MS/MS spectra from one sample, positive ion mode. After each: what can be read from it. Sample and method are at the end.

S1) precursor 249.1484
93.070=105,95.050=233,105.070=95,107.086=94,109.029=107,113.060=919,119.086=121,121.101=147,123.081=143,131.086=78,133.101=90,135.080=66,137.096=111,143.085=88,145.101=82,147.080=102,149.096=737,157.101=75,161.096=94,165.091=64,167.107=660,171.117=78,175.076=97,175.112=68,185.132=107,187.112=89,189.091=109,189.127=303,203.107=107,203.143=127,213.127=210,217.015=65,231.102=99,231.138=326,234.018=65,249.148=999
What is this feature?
The ion is C15H21O3+. Observed at 6.8 min.
Peak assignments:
- 93.070: C7H9+
- 95.050: C6H7O+
- 105.070: C8H9+
- 107.086: C8H11+
- 109.029: C6H5O2+
- 113.060: C6H9O2+
- 119.086: C9H11+
- 121.101: C9H13+
- 123.081: C8H11O+
- 131.086: C10H11+
- 133.101: C10H13+
- 135.080: C9H11O+
- 137.096: C9H13O+
- 143.085: C11H11+
- 145.101: C11H13+
- 147.080: C10H11O+
- 149.096: C10H13O+
- 157.101: C12H13+
- 161.096: C11H13O+
- 165.091: C10H13O2+
- 167.107: C10H15O2+
- 171.117: C13H15+
- 175.076: C11H11O2+
- 175.112: C12H15O+
- 185.132: C14H17+
- 187.112: C13H15O+
- 189.091: C12H13O2+
- 189.127: C13H17O+
- 203.107: C13H15O2+
- 203.143: C14H19O+
- 213.127: C15H17O+
- 231.138: C15H19O2+
- 249.148: C15H21O3+ precursor

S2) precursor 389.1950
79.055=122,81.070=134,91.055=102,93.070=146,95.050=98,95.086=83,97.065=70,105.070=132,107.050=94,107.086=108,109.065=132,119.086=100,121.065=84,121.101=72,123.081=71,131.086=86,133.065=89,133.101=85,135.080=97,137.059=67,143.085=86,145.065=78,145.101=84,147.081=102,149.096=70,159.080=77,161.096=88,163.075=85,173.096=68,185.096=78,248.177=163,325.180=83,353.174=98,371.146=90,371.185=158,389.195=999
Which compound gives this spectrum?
The ion is C22H29O6+. Observed at 6.8 min.
Peak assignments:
- 79.055: C6H7+
- 81.070: C6H9+
- 91.055: C7H7+
- 93.070: C7H9+
- 95.050: C6H7O+
- 95.086: C7H11+
- 97.065: C6H9O+
- 105.070: C8H9+
- 107.050: C7H7O+
- 107.086: C8H11+
- 109.065: C7H9O+
- 119.086: C9H11+
- 121.065: C8H9O+
- 121.101: C9H13+
- 123.081: C8H11O+
- 131.086: C10H11+
- 133.065: C9H9O+
- 133.101: C10H13+
- 135.080: C9H11O+
- 137.059: C8H9O2+
- 143.085: C11H11+
- 145.065: C10H9O+
- 145.101: C11H13+
- 147.081: C10H11O+
- 149.096: C10H13O+
- 159.080: C11H11O+
- 161.096: C11H13O+
- 163.075: C10H11O2+
- 173.096: C12H13O+
- 185.096: C13H13O+
- 248.177: C16H24O2+•
- 325.180: C21H25O3+
- 353.174: C22H25O4+
- 371.185: C22H27O5+
- 389.195: C22H29O6+ precursor

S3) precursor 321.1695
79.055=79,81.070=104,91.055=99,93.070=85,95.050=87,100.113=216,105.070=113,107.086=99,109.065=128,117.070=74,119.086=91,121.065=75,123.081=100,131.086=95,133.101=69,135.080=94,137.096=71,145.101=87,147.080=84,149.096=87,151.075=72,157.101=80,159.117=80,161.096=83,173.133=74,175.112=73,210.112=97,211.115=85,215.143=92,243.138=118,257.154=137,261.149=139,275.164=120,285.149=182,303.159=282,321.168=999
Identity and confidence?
The ion is C18H25O5+. Observed at 6.8 min.
Peak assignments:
- 79.055: C6H7+
- 81.070: C6H9+
- 91.055: C7H7+
- 93.070: C7H9+
- 95.050: C6H7O+
- 105.070: C8H9+
- 107.086: C8H11+
- 109.065: C7H9O+
- 117.070: C9H9+
- 119.086: C9H11+
- 121.065: C8H9O+
- 123.081: C8H11O+
- 131.086: C10H11+
- 133.101: C10H13+
- 135.080: C9H11O+
- 137.096: C9H13O+
- 145.101: C11H13+
- 147.080: C10H11O+
- 149.096: C10H13O+
- 151.075: C9H11O2+
- 157.101: C12H13+
- 159.117: C12H15+
- 161.096: C11H13O+
- 173.133: C13H17+
- 175.112: C12H15O+
- 215.143: C15H19O+
- 243.138: C16H19O2+
- 257.154: C17H21O2+
- 261.149: C16H21O3+
- 275.164: C17H23O3+
- 285.149: C18H21O3+
- 303.159: C18H23O4+
- 321.168: C18H25O5+ precursor

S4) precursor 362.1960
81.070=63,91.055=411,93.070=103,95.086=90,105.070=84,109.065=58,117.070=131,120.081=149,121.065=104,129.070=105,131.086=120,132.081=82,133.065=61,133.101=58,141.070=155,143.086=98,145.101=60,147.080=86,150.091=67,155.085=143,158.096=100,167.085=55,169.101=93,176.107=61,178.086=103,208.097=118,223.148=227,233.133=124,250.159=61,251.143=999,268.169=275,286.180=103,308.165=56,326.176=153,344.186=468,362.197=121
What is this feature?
The ion is C20H28NO5+. Observed at 6.8 min.
Peak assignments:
- 81.070: C6H9+
- 91.055: C7H7+
- 93.070: C7H9+
- 95.086: C7H11+
- 105.070: C8H9+
- 109.065: C7H9O+
- 117.070: C9H9+
- 120.081: C8H10N+
- 121.065: C8H9O+
- 129.070: C10H9+
- 131.086: C10H11+
- 132.081: C9H10N+
- 133.065: C9H9O+
- 133.101: C10H13+
- 141.070: C11H9+
- 143.086: C11H11+
- 145.101: C11H13+
- 147.080: C10H11O+
- 150.091: C9H12NO+
- 155.085: C12H11+
- 158.096: C11H12N+
- 167.085: C13H11+
- 169.101: C13H13+
- 176.107: C11H14NO+
- 178.086: C10H12NO2+
- 208.097: C11H14NO3+
- 223.148: C17H19+
- 233.133: C18H17+
- 250.159: C18H20N+
- 251.143: C18H19O+
- 268.169: C18H22NO+
- 286.180: C18H24NO2+
- 308.165: C20H22NO2+
- 326.176: C20H24NO3+
- 344.186: C20H26NO4+
- 362.197: C20H28NO5+ precursor

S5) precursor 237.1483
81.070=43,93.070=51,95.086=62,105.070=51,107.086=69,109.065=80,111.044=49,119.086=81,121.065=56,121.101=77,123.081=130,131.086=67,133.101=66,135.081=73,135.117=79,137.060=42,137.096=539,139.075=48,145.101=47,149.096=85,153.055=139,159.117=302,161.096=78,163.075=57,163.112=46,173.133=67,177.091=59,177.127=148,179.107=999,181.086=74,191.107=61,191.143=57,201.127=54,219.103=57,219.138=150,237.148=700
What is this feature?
Likely formula C14H20O3 ([M+H]+, ion C14H21O3+). Observed at 6.8 min.
Peak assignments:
- 81.070: C6H9+
- 93.070: C7H9+
- 95.086: C7H11+
- 105.070: C8H9+
- 107.086: C8H11+
- 109.065: C7H9O+
- 111.044: C6H7O2+
- 119.086: C9H11+
- 121.065: C8H9O+
- 121.101: C9H13+
- 123.081: C8H11O+
- 131.086: C10H11+
- 133.101: C10H13+
- 135.081: C9H11O+
- 135.117: C10H15+
- 137.060: C8H9O2+
- 137.096: C9H13O+
- 139.075: C8H11O2+
- 145.101: C11H13+
- 149.096: C10H13O+
- 153.055: C8H9O3+
- 159.117: C12H15+
- 161.096: C11H13O+
- 163.075: C10H11O2+
- 163.112: C11H15O+
- 173.133: C13H17+
- 177.091: C11H13O2+
- 177.127: C12H17O+
- 179.107: C11H15O2+
- 181.086: C10H13O3+
- 191.107: C12H15O2+
- 191.143: C13H19O+
- 201.127: C14H17O+
- 219.138: C14H19O2+
- 237.148: C14H21O3+ precursor
Possible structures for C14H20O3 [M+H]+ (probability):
- CC(=O)C=C(C)C12OOC(C=C1C)CC2(C)C (0.39)
- CC(=O)C=C(C)C12OC1(C)C1OC1CC2(C)C (0.07)
- CC(=O)C=CC12OC1(C)C1(CCC2(C)C)CO1 (0.05)
- other (0.49)

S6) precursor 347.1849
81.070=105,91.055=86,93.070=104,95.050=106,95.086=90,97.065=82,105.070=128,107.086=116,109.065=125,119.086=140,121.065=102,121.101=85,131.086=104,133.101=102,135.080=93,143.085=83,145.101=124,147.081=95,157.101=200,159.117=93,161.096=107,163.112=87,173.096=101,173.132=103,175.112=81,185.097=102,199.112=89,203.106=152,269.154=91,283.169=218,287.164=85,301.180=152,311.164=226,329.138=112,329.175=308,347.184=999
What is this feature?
The ion is C20H27O5+. Observed at 6.8 min.
Peak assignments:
- 81.070: C6H9+
- 91.055: C7H7+
- 93.070: C7H9+
- 95.050: C6H7O+
- 95.086: C7H11+
- 97.065: C6H9O+
- 105.070: C8H9+
- 107.086: C8H11+
- 109.065: C7H9O+
- 119.086: C9H11+
- 121.065: C8H9O+
- 121.101: C9H13+
- 131.086: C10H11+
- 133.101: C10H13+
- 135.080: C9H11O+
- 143.085: C11H11+
- 145.101: C11H13+
- 147.081: C10H11O+
- 157.101: C12H13+
- 159.117: C12H15+
- 161.096: C11H13O+
- 163.112: C11H15O+
- 173.096: C12H13O+
- 173.132: C13H17+
- 175.112: C12H15O+
- 185.097: C13H13O+
- 199.112: C14H15O+
- 203.106: C13H15O2+
- 269.154: C18H21O2+
- 283.169: C19H23O2+
- 287.164: C18H23O3+
- 301.180: C19H25O3+
- 311.164: C20H23O3+
- 329.175: C20H25O4+
- 347.184: C20H27O5+ precursor

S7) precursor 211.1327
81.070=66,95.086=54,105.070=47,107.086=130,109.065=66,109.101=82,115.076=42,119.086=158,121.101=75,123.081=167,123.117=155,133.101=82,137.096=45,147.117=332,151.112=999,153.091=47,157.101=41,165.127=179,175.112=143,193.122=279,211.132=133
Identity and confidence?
Likely formula C12H18O3 ([M+H]+, ion C12H19O3+). Observed at 6.8 min.
Peak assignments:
- 81.070: C6H9+
- 95.086: C7H11+
- 105.070: C8H9+
- 107.086: C8H11+
- 109.065: C7H9O+
- 109.101: C8H13+
- 115.076: C6H11O2+
- 119.086: C9H11+
- 121.101: C9H13+
- 123.081: C8H11O+
- 123.117: C9H15+
- 133.101: C10H13+
- 137.096: C9H13O+
- 147.117: C11H15+
- 151.112: C10H15O+
- 153.091: C9H13O2+
- 157.101: C12H13+
- 165.127: C11H17O+
- 175.112: C12H15O+
- 193.122: C12H17O2+
- 211.132: C12H19O3+ precursor

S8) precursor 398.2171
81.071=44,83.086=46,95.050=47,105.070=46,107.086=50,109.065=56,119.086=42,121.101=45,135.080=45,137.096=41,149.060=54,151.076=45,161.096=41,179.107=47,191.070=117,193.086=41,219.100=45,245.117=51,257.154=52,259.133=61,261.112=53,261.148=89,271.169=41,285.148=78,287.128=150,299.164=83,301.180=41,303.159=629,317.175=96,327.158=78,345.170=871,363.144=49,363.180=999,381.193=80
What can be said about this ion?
Likely formula C20H28O7 ([M+NH4]+, ion C20H32NO7+). Observed at 6.8 min.
Peak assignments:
- 81.071: C6H9+
- 83.086: C6H11+
- 95.050: C6H7O+
- 105.070: C8H9+
- 107.086: C8H11+
- 109.065: C7H9O+
- 119.086: C9H11+
- 121.101: C9H13+
- 135.080: C9H11O+
- 137.096: C9H13O+
- 149.060: C9H9O2+
- 151.076: C9H11O2+
- 161.096: C11H13O+
- 179.107: C11H15O2+
- 191.070: C11H11O3+
- 193.086: C11H13O3+
- 257.154: C17H21O2+
- 261.148: C16H21O3+
- 271.169: C18H23O2+
- 285.148: C18H21O3+
- 287.128: C17H19O4+
- 299.164: C19H23O3+
- 301.180: C19H25O3+
- 303.159: C18H23O4+
- 317.175: C19H25O4+
- 327.158: C20H23O4+
- 345.170: C20H25O5+
- 363.180: C20H27O6+

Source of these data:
Source given for the study: environmental samples
Acquired on: Q Exactive
This injection: material: seawater dissolved organic matter; method: positive mode; extract: PPL solid-phase extraction
Study: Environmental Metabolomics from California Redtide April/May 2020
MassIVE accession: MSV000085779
